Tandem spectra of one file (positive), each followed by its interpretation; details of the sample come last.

{"spectrumId": "S1", "charge": "1+", "pepmass": 193.1434, "ions": [[59.050,1.00,"C3H7O+"],[57.034,0.06,"C3H5O+"],[190.067,0.04]]}
Assignment: Ion formula C9H21O4+; adduct and structure open. Observed at 10.8 min. Collision energy 35.
Ranked candidates for C9H20O4 [M+H]+: 2-[2-(2-hydroxypropoxy)propoxy]propan-1-ol, CC(O)COC(C)COC(C)CO 0.30; CC(CO)OCCCOCCCO (in silico) 0.03; not listed 0.67

{"spectrumId": "S2", "charge": "1+", "pepmass": 233.1748, "ions": [[57.034,1.00,"C3H5O+"],[59.049,0.41,"C3H7O+"],[222.876,0.10],[81.888,0.10],[98.896,0.09]]}
Assignment: Ion formula C12H25O4+; adduct and structure open. Observed at 10.6 min. Collision energy 35.
Ranked candidates: 3-[3-(3-prop-2-enoxypropoxy)propoxy]propan-1-ol, C=CCOCCCOCCCOCCCO as [M+H]+ 0.08; Tetrapropylene glycol, CC(O)COC(C)COC(C)COC(C)CO as [M+H-H2O]+ 0.07; CC=COC(C)COCC(C)OCC(C)O as [M+H]+ (in silico) 0.04; not listed 0.81

{"spectrumId": "S3", "charge": "1+", "pepmass": 275.2584, "ions": [[59.050,1.00,"C3H7O+"],[71.086,0.67,"C5H11+"],[85.102,0.51,"C6H13+"],[57.070,0.32,"C4H9+"],[117.091,0.07,"C6H13O2+"],[69.070,0.04,"C5H9+"]]}
Assignment: Likely formula C16H34O3 ([M+H]+, ion C16H35O3+). Observed at 10.8 min. Collision energy 35.
Ranked candidates for C16H34O3 [M+H]+: 1-(1-decoxypropan-2-yloxy)propan-2-ol, CCCCCCCCCCOCC(C)OCC(C)O 0.11; CC(C)CCCC(C)CCOCC(C)OCC(C)O (in silico) 0.08; not listed 0.81

{"spectrumId": "S4", "charge": "1+", "pepmass": 275.2584, "ions": [[59.050,1.00,"C3H7O+"],[71.086,0.60,"C5H11+"],[85.102,0.51,"C6H13+"],[57.070,0.34,"C4H9+"],[117.091,0.06,"C6H13O2+"],[69.070,0.05,"C5H9+"]]}
Assignment: Likely formula C16H34O3 ([M+H]+, ion C16H35O3+). Observed at 11.0 min. Collision energy 35.
Ranked candidates for C16H34O3 [M+H]+: 1-(1-decoxypropan-2-yloxy)propan-2-ol, CCCCCCCCCCOCC(C)OCC(C)O 0.11; CC(C)CCCC(C)CCOCC(C)OCC(C)O (in silico) 0.08; not listed 0.81

{"spectrumId": "S5", "charge": "1+", "pepmass": 174.1601, "ions": [[100.076,1.00,"C5H10NO+ (C3H10N2 lost)"],[174.161,0.31,"precursor"],[58.065,0.13,"C3H8N+"],[101.998,0.10],[66.018,0.09],[68.907,0.09],[93.079,0.08]]}
Assignment: Likely formula C8H19N3O ([M+H]+, ion C8H20N3O+). Likely class: Carboxylic acids and derivatives. Observed at 10.8 min. Collision energy 35.
Ranked candidates for C8H19N3O [M+H]+: N-[3-(3-aminopropylamino)propyl]acetamide, CC(=O)NCCCNCCCN 0.15; not listed 0.85

{"spectrumId": "S6", "charge": "1+", "pepmass": 114.0915, "ions": [[114.092,1.00,"precursor"],[79.055,0.16,"C6H7+ (H2O + NH3 lost)"],[69.070,0.10,"C5H9+ (CH3NO lost)"],[96.081,0.06,"C6H10N+ (H2O lost)"],[55.054,0.04,"C4H7+ (C2H5NO lost)"],[97.065,0.04,"C6H9O+ (NH3 lost)"],[55.018,0.03,"C3H3O+ (C3H9N lost)"],[67.054,0.02,"C5H7+ (CH5NO lost)"],[68.050,0.02,"C4H6N+ (C2H6O lost)"],[62.986,0.01]]}
Assignment: Ion formula C6H12NO+; adduct and structure open. Possibly formed in the source. Observed at 10.7 min. Collision energy 35.

{"spectrumId": "S7", "charge": "1+", "pepmass": 261.2426, "ions": [[59.050,1.00,"C3H7O+"],[103.076,0.57,"C5H11O2+"],[71.086,0.37,"C5H11+"],[57.070,0.30,"C4H9+"],[85.102,0.30,"C6H13+"],[112.896,0.16],[160.901,0.04]]}
Assignment: Likely formula C15H32O3 ([M+H]+, ion C15H33O3+). Likely class: Organooxygen compounds. Observed at 10.8 min. Collision energy 35.
Ranked candidates for C15H32O3 [M+H]+: 1-[2-(2-methoxyethoxy)ethoxy]decane, CCCCCCCCCCOCCOCCOC 0.45; not listed 0.55

{"spectrumId": "S8", "charge": "1+", "pepmass": 251.1853, "ions": [[59.050,1.00,"C3H7O+"],[57.034,0.19,"C3H5O+"],[176.876,0.08],[246.170,0.06],[84.120,0.06],[86.963,0.06],[133.049,0.05,"C5H9O4+"],[150.952,0.05],[176.902,0.05],[55.074,0.05]]}
Assignment: Ion formula C12H27O5+; adduct and structure open. Another ion of the same compound would help confirm this. Observed at 10.7 min. Collision energy 35.

{"spectrumId": "S9", "charge": "1+", "pepmass": 261.2426, "ions": [[59.050,1.00,"C3H7O+"],[103.076,0.57,"C5H11O2+"],[71.086,0.42,"C5H11+"],[85.102,0.34,"C6H13+"],[57.070,0.33,"C4H9+"],[112.896,0.19],[136.966,0.05],[219.905,0.04]]}
Assignment: Likely formula C15H32O3 ([M+H]+, ion C15H33O3+). Likely class: Organooxygen compounds. Observed at 10.7 min. Collision energy 35.
Ranked candidates for C15H32O3 [M+H]+: 1-[2-(2-methoxyethoxy)ethoxy]decane, CCCCCCCCCCOCCOCCOC 0.45; not listed 0.55

{"spectrumId": "S10", "charge": "1+", "pepmass": 114.0915, "ions": [[114.092,1.00,"precursor"],[79.055,0.13,"C6H7+ (H2O + NH3 lost)"],[69.070,0.13,"C5H9+ (CH3NO lost)"],[96.081,0.07,"C6H10N+ (H2O lost)"],[55.054,0.05,"C4H7+ (C2H5NO lost)"],[97.065,0.03,"C6H9O+ (NH3 lost)"],[55.018,0.03,"C3H3O+ (C3H9N lost)"],[68.050,0.02,"C4H6N+ (C2H6O lost)"],[67.055,0.02,"C5H7+ (CH5NO lost)"],[72.081,0.02,"C4H10N+ (C2H2O lost)"]]}
Assignment: Ion formula C6H12NO+; adduct and structure open. Possibly formed in the source. Observed at 10.8 min. Collision energy 35.

{"spectrumId": "S11", "charge": "1+", "pepmass": 194.1176, "ions": [[135.045,1.00,"C8H7O2+ (C3H9N lost)"],[194.118,0.61,"precursor"],[59.049,0.60,"C3H7O+"],[107.050,0.45,"C7H7O+ (C4H9NO lost)"],[58.065,0.29,"C3H8N+"],[60.053,0.17],[149.061,0.14,"C9H9O2+ (C2H7N lost)"],[53.029,0.13],[81.028,0.13]]}
Assignment: Ion formula C11H16NO2+; adduct and structure open. Observed at 10.9 min. Collision energy 35.
Ranked candidates for C11H16NO2 [M]+: (4-carboxyphenyl)methyl-trimethylazanium, C[N+](C)(C)Cc1ccc(C(=O)O)cc1 0.33; not listed 0.67

{"spectrumId": "S12", "charge": "1+", "pepmass": 261.2426, "ions": [[59.050,1.00,"C3H7O+"],[103.076,0.56,"C5H11O2+"],[71.086,0.44,"C5H11+"],[57.070,0.30,"C4H9+"],[85.102,0.30,"C6H13+"],[112.896,0.15],[227.138,0.05],[138.014,0.05],[119.046,0.05],[132.916,0.05]]}
Assignment: Likely formula C15H32O3 ([M+H]+, ion C15H33O3+). Likely class: Organooxygen compounds. Observed at 10.6 min. Collision energy 35.
Ranked candidates for C15H32O3 [M+H]+: 1-[2-(2-methoxyethoxy)ethoxy]decane, CCCCCCCCCCOCCOCCOC 0.45; not listed 0.55

{"spectrumId": "S13", "charge": "1+", "pepmass": 292.2846, "ions": [[59.050,1.00,"C3H7O+"],[71.086,0.48,"C5H11+"],[57.070,0.44,"C4H9+"],[85.102,0.39,"C6H13+"],[117.092,0.12,"C6H13O2+"],[135.102,0.07,"C6H15O3+"]]}
Assignment: Likely formula C16H34O3 ([M+NH4]+, ion C16H38NO3+). Observed at 10.8 min. Collision energy 35.

{"spectrumId": "S14", "charge": "1+", "pepmass": 233.1748, "ions": [[57.034,1.00,"C3H5O+"],[59.049,0.46,"C3H7O+"],[196.237,0.10],[74.003,0.10],[96.973,0.09],[81.070,0.09,"C6H9+"],[180.149,0.08],[217.829,0.08],[148.085,0.08],[57.990,0.08]]}
Assignment: Ion formula C12H25O4+; adduct and structure open. Observed at 10.5 min. Collision energy 35.

{"spectrumId": "S15", "charge": "1+", "pepmass": 279.1591, "ions": [[149.024,1.00,"C8H5O3+"],[59.050,0.40,"C3H7O+"],[57.070,0.27,"C4H9+"],[103.076,0.20,"C5H11O2+"],[71.086,0.13,"C5H11+"],[219.058,0.11],[201.047,0.06],[104.079,0.06],[85.102,0.05,"C6H13+"],[60.053,0.05]]}
Assignment: Ion formula C16H23O4+; adduct and structure open. Likely class: Benzene and substituted derivatives. Observed at 10.9 min. Collision energy 35.
Ranked candidates for C16H22O4 [M+H]+: Octyl hydrogen phthalate, CCCCCCCCOC(=O)c1ccccc1C(=O)O 0.21; Diisobutyl phthalate, CC(C)COC(=O)c1ccccc1C(=O)OCC(C)C 0.06; Dibutyl phthalate, CCCCOC(=O)c1ccccc1C(=O)OCCCC 0.05; not listed 0.68

{"spectrumId": "S16", "charge": "1+", "pepmass": 291.2166, "ions": [[57.034,1.00,"C3H5O+"],[59.049,0.78,"C3H7O+"],[169.155,0.47],[115.088,0.46]]}
Assignment: Ion formula C15H31O5+; adduct and structure open. Observed at 10.6 min. Collision energy 35.
Ranked candidates: 2-[2-[2-(2-prop-2-enoxypropoxy)propoxy]propoxy]propan-1-ol, C=CCOC(C)COC(C)COC(C)COC(C)CO as [M+H]+ 0.07; PPG (5), CC(O)COC(C)COC(C)COC(C)COC(C)CO as [M+H-H2O]+ 0.04; not listed 0.89

{"spectrumId": "S17", "charge": "1+", "pepmass": 80.0496, "ions": [[80.050,1.00,"precursor"],[53.039,0.09,"C4H5+ (HCN lost)"],[63.998,0.03],[50.988,0.02]]}
Assignment: Ion formula C5H6N+; adduct and structure open. Observed at 10.6 min. Collision energy 35.

{"spectrumId": "S18", "charge": "1+", "pepmass": 139.1118, "ions": [[69.034,1.00,"C4H5O+ (C5H10 lost)"],[139.112,0.53,"precursor"],[94.930,0.22],[83.924,0.18]]}
Assignment: Ion formula C9H15O+; adduct and structure open. Observed at 10.6 min. Collision energy 35.
Ranked candidates for C9H14O [M+H]+: Isophorone, CC1=CC(=O)CC(C)(C)C1 0.34; not listed 0.66

{"spectrumId": "S19", "charge": "1+", "pepmass": 194.1176, "ions": [[135.045,1.00,"C8H7O2+ (C3H9N lost)"],[107.049,0.60,"C7H7O+ (C4H9NO lost)"],[194.118,0.56,"precursor"],[59.049,0.46,"C3H7O+"],[149.979,0.25],[60.053,0.23],[149.973,0.18],[58.065,0.18,"C3H8N+"],[149.994,0.17],[176.089,0.16]]}
Assignment: Ion formula C11H16NO2+; adduct and structure open. Observed at 11.0 min. Collision energy 35.
Ranked candidates for C11H16NO2 [M]+: (4-carboxyphenyl)methyl-trimethylazanium, C[N+](C)(C)Cc1ccc(C(=O)O)cc1 0.26; not listed 0.74

{"spectrumId": "S20", "charge": "1+", "pepmass": 199.1805, "ions": [[74.097,1.00,"C4H12N+"],[98.976,0.64],[116.986,0.43],[199.181,0.24,"precursor"],[100.076,0.20,"C5H10NO+ (C6H13N lost)"],[72.045,0.19,"C3H6NO+"],[69.070,0.19,"C5H9+"],[176.127,0.15],[134.959,0.15],[119.115,0.13]]}
Assignment: Likely formula C11H22N2O ([M+H]+, ion C11H23N2O+). Observed at 10.8 min. Collision energy 35.
Ranked candidates for C11H22N2O [M+H]+: 3-cyclohexyl-1,1-diethylurea, CCN(CC)C(=O)NC1CCCCC1 0.13; not listed 0.87

{"spectrumId": "S21", "charge": "1+", "pepmass": 275.2584, "ions": [[59.050,1.00,"C3H7O+"],[71.086,0.59,"C5H11+"],[85.102,0.47,"C6H13+"],[57.070,0.30,"C4H9+"],[69.070,0.06,"C5H9+"],[117.092,0.06,"C6H13O2+"]]}
Assignment: Likely formula C16H34O3 ([M+H]+, ion C16H35O3+). Observed at 10.7 min. Collision energy 35.
Ranked candidates for C16H34O3 [M+H]+: 1-(1-decoxypropan-2-yloxy)propan-2-ol, CCCCCCCCCCOCC(C)OCC(C)O 0.11; CC(C)CCCC(C)CCOCC(C)OCC(C)O (in silico) 0.08; not listed 0.81

{"spectrumId": "S22", "charge": "1+", "pepmass": 292.2846, "ions": [[59.050,1.00,"C3H7O+"],[71.086,0.52,"C5H11+"],[57.070,0.50,"C4H9+"],[85.102,0.45,"C6H13+"],[117.092,0.15,"C6H13O2+"],[135.102,0.07,"C6H15O3+"]]}
Assignment: Likely formula C16H34O3 ([M+NH4]+, ion C16H38NO3+). Observed at 10.5 min. Collision energy 35.

{"spectrumId": "S23", "charge": "1+", "pepmass": 292.2847, "ions": [[59.050,1.00,"C3H7O+"],[71.086,0.48,"C5H11+"],[57.070,0.43,"C4H9+"],[85.102,0.36,"C6H13+"],[117.092,0.14,"C6H13O2+"],[135.102,0.06,"C6H15O3+"],[69.070,0.04,"C5H9+"]]}
Assignment: Likely formula C16H34O3 ([M+NH4]+, ion C16H38NO3+). Observed at 10.6 min. Collision energy 35.

{"spectrumId": "S24", "charge": "1+", "pepmass": 114.0915, "ions": [[114.092,1.00,"precursor"],[79.055,0.15,"C6H7+ (H2O + NH3 lost)"],[69.070,0.12,"C5H9+ (CH3NO lost)"],[96.081,0.08,"C6H10N+ (H2O lost)"],[55.054,0.05,"C4H7+ (C2H5NO lost)"],[55.018,0.02,"C3H3O+ (C3H9N lost)"],[97.065,0.02,"C6H9O+ (NH3 lost)"],[67.055,0.02,"C5H7+ (CH5NO lost)"],[106.986,0.01],[90.051,0.01]]}
Assignment: Ion formula C6H12NO+; adduct and structure open. Possibly formed in the source. Observed at 10.9 min. Collision energy 35.

{"spectrumId": "S25", "charge": "1+", "pepmass": 275.2584, "ions": [[59.050,1.00,"C3H7O+"],[71.086,0.62,"C5H11+"],[85.102,0.50,"C6H13+"],[57.070,0.31,"C4H9+"],[117.092,0.06,"C6H13O2+"],[69.070,0.05,"C5H9+"]]}
Assignment: Likely formula C16H34O3 ([M+H]+, ion C16H35O3+). Observed at 10.6 min. Collision energy 35.
Ranked candidates for C16H34O3 [M+H]+: 1-(1-decoxypropan-2-yloxy)propan-2-ol, CCCCCCCCCCOCC(C)OCC(C)O 0.11; CC(C)CCCC(C)CCOCC(C)OCC(C)O (in silico) 0.08; not listed 0.81

{"spectrumId": "S26", "charge": "1+", "pepmass": 114.0915, "ions": [[114.092,1.00,"precursor"],[79.055,0.14,"C6H7+ (H2O + NH3 lost)"],[69.070,0.14,"C5H9+ (CH3NO lost)"],[96.081,0.08,"C6H10N+ (H2O lost)"],[55.055,0.06,"C4H7+ (C2H5NO lost)"],[67.055,0.02,"C5H7+ (CH5NO lost)"],[55.018,0.02,"C3H3O+ (C3H9N lost)"],[97.065,0.02,"C6H9O+ (NH3 lost)"],[72.081,0.02,"C4H10N+ (C2H2O lost)"],[107.088,0.01]]}
Assignment: Ion formula C6H12NO+; adduct and structure open. Possibly formed in the source. Observed at 10.5 min. Collision energy 35.

{"spectrumId": "S27", "charge": "1+", "pepmass": 80.0496, "ions": [[80.050,1.00,"precursor"],[53.039,0.09,"C4H5+ (HCN lost)"],[72.035,0.02],[71.917,0.02],[52.908,0.02]]}
Assignment: Ion formula C5H6N+; adduct and structure open. Observed at 10.8 min. Collision energy 35.

{"spectrumId": "S28", "charge": "1+", "pepmass": 292.2847, "ions": [[59.050,1.00,"C3H7O+"],[71.086,0.46,"C5H11+"],[85.102,0.44,"C6H13+"],[57.070,0.42,"C4H9+"],[117.092,0.15,"C6H13O2+"],[135.102,0.08,"C6H15O3+"]]}
Assignment: Likely formula C16H34O3 ([M+NH4]+, ion C16H38NO3+). Observed at 10.7 min. Collision energy 35.

{"spectrumId": "S29", "charge": "1+", "pepmass": 292.2847, "ions": [[59.050,1.00,"C3H7O+"],[57.070,0.44,"C4H9+"],[71.086,0.44,"C5H11+"],[85.102,0.39,"C6H13+"],[117.092,0.14,"C6H13O2+"],[135.102,0.09,"C6H15O3+"],[69.070,0.04,"C5H9+"]]}
Assignment: Likely formula C16H34O3 ([M+NH4]+, ion C16H38NO3+). Observed at 11.0 min. Collision energy 35.

{"spectrumId": "S30", "charge": "1+", "pepmass": 261.2426, "ions": [[59.050,1.00,"C3H7O+"],[103.076,0.56,"C5H11O2+"],[71.086,0.45,"C5H11+"],[85.102,0.25,"C6H13+"],[57.070,0.23,"C4H9+"],[112.896,0.14],[160.902,0.06],[121.086,0.04,"C5H13O3+"],[169.080,0.04],[145.847,0.04]]}
Assignment: Likely formula C15H32O3 ([M+H]+, ion C15H33O3+). Likely class: Organooxygen compounds. Observed at 10.7 min. Collision energy 35.
Ranked candidates for C15H32O3 [M+H]+: 1-[2-(2-methoxyethoxy)ethoxy]decane, CCCCCCCCCCOCCOCCOC 0.45; not listed 0.55

{"spectrumId": "S31", "charge": "1+", "pepmass": 136.0618, "ions": [[136.062,1.00,"precursor"],[119.036,0.28,"C5H3N4+ (NH3 lost)"],[72.023,0.18]]}
Assignment: Ion formula C5H6N5+; adduct and structure open. Observed at 10.9 min. Collision energy 35.

{"spectrumId": "S32", "charge": "1+", "pepmass": 157.1700, "ions": [[58.066,1.00,"C3H8N+ (C6H13N lost)"],[157.171,0.35,"precursor"],[140.144,0.34,"C9H18N+ (NH3 lost)"]]}
Assignment: [M+H]+ of 4-Amino-2,2,6,6-tetramethylpyridine (C9H20N2); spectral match. CC1(C)CC(N)CC(C)(C)N1. Compound class: Organoheterocyclic compounds / Piperidines. Observed at 10.9 min. Collision energy 35.

{"spectrumId": "S33", "charge": "1+", "pepmass": 275.2584, "ions": [[59.050,1.00,"C3H7O+"],[71.086,0.65,"C5H11+"],[85.102,0.52,"C6H13+"],[57.070,0.32,"C4H9+"],[117.092,0.07,"C6H13O2+"],[69.070,0.06,"C5H9+"]]}
Assignment: Likely formula C16H34O3 ([M+H]+, ion C16H35O3+). Observed at 10.9 min. Collision energy 35.
Ranked candidates for C16H34O3 [M+H]+: 1-(1-decoxypropan-2-yloxy)propan-2-ol, CCCCCCCCCCOCC(C)OCC(C)O 0.11; CC(C)CCCC(C)CCOCC(C)OCC(C)O (in silico) 0.08; not listed 0.81

{"spectrumId": "S34", "charge": "1+", "pepmass": 292.2847, "ions": [[59.050,1.00,"C3H7O+"],[71.086,0.52,"C5H11+"],[57.070,0.45,"C4H9+"],[85.102,0.38,"C6H13+"],[117.092,0.13,"C6H13O2+"],[135.102,0.07,"C6H15O3+"]]}
Assignment: Likely formula C16H34O3 ([M+NH4]+, ion C16H38NO3+). Observed at 10.9 min. Collision energy 35.

{"spectrumId": "S35", "charge": "1+", "pepmass": 149.0234, "ions": [[149.024,1.00,"precursor"],[65.039,0.77,"C5H5+ (C3O3 lost)"],[133.087,0.56],[94.095,0.51],[93.034,0.49,"C6H5O+ (C2O2 lost)"]]}
Assignment: Ion formula C8H5O3+; adduct and structure open. Observed at 10.5 min. Collision energy 35.

{"spectrumId": "S36", "charge": "1+", "pepmass": 261.2426, "ions": [[59.050,1.00,"C3H7O+"],[103.076,0.52,"C5H11O2+"],[71.086,0.51,"C5H11+"],[57.070,0.32,"C4H9+"],[85.102,0.30,"C6H13+"],[112.896,0.18],[231.222,0.05],[170.077,0.04],[229.277,0.04],[201.869,0.04]]}
Assignment: Likely formula C15H32O3 ([M+H]+, ion C15H33O3+). Likely class: Organooxygen compounds. Observed at 10.9 min. Collision energy 35.
Ranked candidates for C15H32O3 [M+H]+: 1-[2-(2-methoxyethoxy)ethoxy]decane, CCCCCCCCCCOCCOCCOC 0.45; not listed 0.55

{"spectrumId": "S37", "charge": "1+", "pepmass": 279.1591, "ions": [[149.024,1.00,"C8H5O3+"],[59.050,0.37,"C3H7O+"],[103.076,0.24,"C5H11O2+"],[57.070,0.23,"C4H9+"],[219.058,0.15],[71.086,0.10,"C5H11+"],[85.101,0.08,"C6H13+"],[201.047,0.07],[60.053,0.05],[121.029,0.04,"C7H5O2+"]]}
Assignment: Ion formula C16H23O4+; adduct and structure open. Likely class: Benzene and substituted derivatives. Observed at 10.5 min. Collision energy 35.
Ranked candidates for C16H22O4 [M+H]+: Dibutyl phthalate, CCCCOC(=O)c1ccccc1C(=O)OCCCC 0.30; Diisobutyl phthalate, CC(C)COC(=O)c1ccccc1C(=O)OCC(C)C 0.07; Octyl hydrogen phthalate, CCCCCCCCOC(=O)c1ccccc1C(=O)O 0.07; not listed 0.56

{"spectrumId": "S38", "charge": "1+", "pepmass": 275.2584, "ions": [[59.050,1.00,"C3H7O+"],[71.086,0.60,"C5H11+"],[85.102,0.49,"C6H13+"],[57.070,0.33,"C4H9+"],[117.091,0.05,"C6H13O2+"],[69.070,0.04,"C5H9+"]]}
Assignment: Likely formula C16H34O3 ([M+H]+, ion C16H35O3+). Observed at 10.5 min. Collision energy 35.
Ranked candidates for C16H34O3 [M+H]+: 1-(1-decoxypropan-2-yloxy)propan-2-ol, CCCCCCCCCCOCC(C)OCC(C)O 0.11; CC(C)CCCC(C)CCOCC(C)OCC(C)O (in silico) 0.08; not listed 0.81

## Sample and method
Sample origin: Vibrio cholerae
Acquired on: Thermo Fusion Orbitrap
Study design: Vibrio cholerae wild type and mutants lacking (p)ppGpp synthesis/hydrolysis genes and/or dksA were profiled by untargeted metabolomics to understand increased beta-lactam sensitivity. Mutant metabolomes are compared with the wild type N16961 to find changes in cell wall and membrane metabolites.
This injection: strain: N16961 background; material: bacterial cells; method: hilic pos; factor: mutanat; sample source: Bacterial origin
Study: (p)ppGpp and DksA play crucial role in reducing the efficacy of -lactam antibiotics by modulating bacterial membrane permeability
